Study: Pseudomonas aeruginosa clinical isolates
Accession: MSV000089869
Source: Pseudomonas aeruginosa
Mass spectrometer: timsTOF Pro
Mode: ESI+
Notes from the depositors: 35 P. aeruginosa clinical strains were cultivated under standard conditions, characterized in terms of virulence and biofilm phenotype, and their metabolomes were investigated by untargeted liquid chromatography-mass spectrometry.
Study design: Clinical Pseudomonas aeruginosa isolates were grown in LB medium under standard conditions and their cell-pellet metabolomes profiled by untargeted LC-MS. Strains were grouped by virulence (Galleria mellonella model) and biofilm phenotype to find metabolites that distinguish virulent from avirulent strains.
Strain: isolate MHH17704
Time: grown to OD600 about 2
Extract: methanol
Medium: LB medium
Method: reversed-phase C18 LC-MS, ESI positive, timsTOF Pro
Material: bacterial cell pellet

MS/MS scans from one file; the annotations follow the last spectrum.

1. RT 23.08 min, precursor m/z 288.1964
90.9777,2.8% 105.0350,3.0% 106.0374,2.2% 130.0667,2.2% 136.9746,2.5% 139.0053,2.2% 143.0731,2.8% 146.0610,36.5%[C9H8NO+ (loss of C9H18O)] 147.0678,19.2%[C9H9NO+•] 160.0762,2.2%[C10H10NO+ (loss of C8H16O)] 175.0632,27.9%[C10H9NO2+•] 187.0555,3.3% 188.0705,20.4%[C11H10NO2+ (loss of C7H16)] 288.1960,100.0%[precursor]
2. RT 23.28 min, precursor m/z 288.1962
85.9966,2.5% 93.0595,2.5% 117.0585,3.2% 130.0652,7.0%[C9H8N+ (loss of C9H18O2)] 133.0531,3.5%[C8H7NO+•] 146.0605,33.0%[C9H8NO+ (loss of C9H18O)] 147.0682,27.5%[C9H9NO+•] 148.0712,6.5% 175.0635,24.6%[C10H9NO2+•] 184.0772,2.6% 188.0715,29.9%[C11H10NO2+ (loss of C7H16)] 189.0741,3.8% 202.0847,4.8% 288.1961,100.0%[precursor]
3. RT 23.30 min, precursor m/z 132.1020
75.9928,6.8% 86.0962,100.0%[C5H12N+ (loss of CH2O2)] 87.1011,11.5% 90.9042,7.4% 96.9962,5.2%
4. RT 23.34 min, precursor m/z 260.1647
91.0533,1.4% 93.0581,1.3% 102.0472,1.3% 118.0649,2.0%[C8H8N+ (loss of C8H14O2)] 119.0733,1.5% 130.0652,5.5%[C9H8N+ (loss of C7H14O2)] 133.0522,1.5% 146.0607,16.7%[C9H8NO+ (loss of C7H14O)] 147.0682,11.7%[C9H9NO+•] 175.0633,13.9%[C10H9NO2+•] 176.0654,1.7% 188.0712,4.5%[C11H10NO2+ (loss of C5H12)] 189.0760,1.7% 260.1649,100.0%[precursor]
5. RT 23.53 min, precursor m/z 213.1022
70.0660,8.9%[C4H8N+ (loss of C9H5NO)] 98.0583,6.2% 103.0539,6.2%[C8H7+ (loss of C5H6N2O)] 130.0646,6.0%[C9H8N+ (loss of C4H5NO)] 136.9300,5.4% 142.0522,5.3%[C9H6N2+•] 144.0812,11.6%[C10H10N+ (loss of C3H3NO)] 145.0865,10.3% 155.0822,6.2% 169.0747,24.5% 170.0830,26.6% 198.0788,42.7%[C12H10N2O+•] 211.1329,4.7% 213.1031,100.0%[precursor]
6. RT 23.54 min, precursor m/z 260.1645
104.0504,2.3%[C7H6N+ (loss of C9H16O2)] 118.0651,3.3%[C8H8N+ (loss of C8H14O2)] 128.0510,1.5% 130.0662,3.1%[C9H8N+ (loss of C7H14O2)] 133.0520,2.7%[C8H7NO+•] 146.0605,14.4%[C9H8NO+ (loss of C7H14O)] 147.0681,7.4%[C9H9NO+•] 148.0726,1.5% 174.0531,1.5% 175.0628,12.5%[C10H9NO2+•] 176.0662,2.2% 188.0705,8.5%[C11H10NO2+ (loss of C5H12)] 189.0757,1.4% 260.1651,100.0%[precursor]
7. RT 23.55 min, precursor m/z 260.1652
93.0580,1.9% 104.0483,2.9% 115.0535,2.1% 118.0668,1.8% 129.0558,1.7% 130.0651,3.5%[C9H8N+ (loss of C7H14O2)] 133.0514,1.4% 146.0603,21.8%[C9H8NO+ (loss of C7H14O)] 147.0681,13.4%[C9H9NO+•] 175.0632,15.1%[C10H9NO2+•] 176.0689,2.0% 187.0564,1.2% 188.0704,6.6%[C11H10NO2+ (loss of C5H12)] 260.1645,100.0%[precursor]
8. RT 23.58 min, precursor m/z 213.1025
55.0524,13.4% 58.0661,12.0%[C3H8N+ (loss of C10H5NO)] 80.9471,10.6% 86.0994,11.2% 114.0907,8.7% 115.0540,10.9%[C9H7+ (loss of C4H6N2O)] 116.0037,11.2% 125.0721,10.4%[C6H9N2O+ (loss of C7H4)] 128.0478,8.7% 144.0817,9.2%[C10H10N+ (loss of C3H3NO)] 169.0757,100.0%[C11H9N2+ (loss of C2H4O)] 170.0829,25.2% 198.0794,31.9%[C12H10N2O+•] 213.1024,92.4%[precursor]

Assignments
1 (288.1964): The ion is C18H26NO2+. Likely class: Quinolines and derivatives.
2 (288.1962): The ion is C18H26NO2+. Likely class: Quinolines and derivatives. Confidence 1.00.
3 (132.1020): Ion C6H14NO2+, likely [M+H]+ of C6H13NO2; structure open. Likely class: Carboxylic acids and derivatives. Confidence 0.95.
Structure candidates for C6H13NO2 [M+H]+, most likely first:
0.34 Leucine, CC(C)CC(N)C(=O)O
0.04 Isoleucine, CCC(C)C(N)C(=O)O
0.62 none of these
4 (260.1647): Formula C16H21NO2, ion [M+H]+. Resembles 2-heptyl-3-hydroxy-4(1H)-Quinolone (CCCCCCCc1[nH]c2ccccc2c(=O)c1O) but not peak for peak; possibly an isomer. Class: Organoheterocyclic compounds / Quinolines and derivatives.
5 (213.1022): Ion C13H13N2O+, likely [M+H]+ of C13H12N2O; structure open. Confidence 0.94.
Structure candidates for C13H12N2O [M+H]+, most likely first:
0.43 Harmine, COc1ccc2c(c1)[nH]c1c(C)nccc12
0.11 6-Methoxyharman, COc1ccc2[nH]c3c(C)nccc3c2c1
0.46 none of these
6 (260.1645): Level 3: C16H21NO2 | [M+H]+ | 2-heptyl-3-hydroxy-4(1H)-Quinolone or isomer | CCCCCCCc1[nH]c2ccccc2c(=O)c1O. Compound class: Quinolines and derivatives.
7 (260.1652): C16H21NO2, [M+H]+: 2-heptyl-3-hydroxy-4(1H)-Quinolone or an isomer (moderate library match). CCCCCCCc1[nH]c2ccccc2c(=O)c1O. (Organoheterocyclic compounds > Quinolines and derivatives)
8 (213.1025): Ion C13H13N2O+, likely [M+H]+ of C13H12N2O; structure open. Confidence 0.94.
Structure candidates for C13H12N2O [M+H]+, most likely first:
0.43 Harmine, COc1ccc2c(c1)[nH]c1c(C)nccc12
0.08 6-Methoxyharman, COc1ccc2[nH]c3c(C)nccc3c2c1
0.04 7-methoxy-1-methyl-2H-pyrido[3,4-b]indole, COc1ccc2c3cc[nH]c(C)c-3nc2c1
0.45 none of these
